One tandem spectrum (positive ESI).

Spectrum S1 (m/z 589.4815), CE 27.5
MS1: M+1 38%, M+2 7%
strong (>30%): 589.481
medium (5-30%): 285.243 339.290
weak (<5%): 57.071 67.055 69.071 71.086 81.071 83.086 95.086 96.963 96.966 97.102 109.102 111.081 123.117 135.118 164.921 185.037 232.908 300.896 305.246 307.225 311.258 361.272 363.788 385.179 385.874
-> C35H66NaO5+; most likely C35H66O5 as [M+Na]+. No structure assigned. Likely class: Glycerolipids. Confidence 0.91. tR 717 s.
Assigned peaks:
- 589.481 C35H66NaO5+ (precursor)
- 361.272 C21H38NaO3+
- 339.290 C19H40NaO3+
- 311.258 C17H36NaO3+
- 307.225 C17H32NaO3+
- 305.246 C18H34NaO2+
- 285.243 C17H33O3+
- 111.081 C7H11O+
- 109.102 C8H13+
- 97.102 C7H13+
- 95.086 C7H11+
- 83.086 C6H11+
- 81.071 C6H9+
- 71.086 C5H11+
- 69.071 C5H9+
- 67.055 C5H7+
- 57.071 C4H9+

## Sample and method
Sample origin: Homo sapiens
Instrument: Thermo Q Exactive Orbitrap
Run details: material: adipose tissue; clinical group: healthy; extract: hexane phase (neutral lipids); extraction phase: HEX; chromatography: Reversed phase; Thermo Accucore C18 (150 x 2.1mm,2.6um)
Dataset: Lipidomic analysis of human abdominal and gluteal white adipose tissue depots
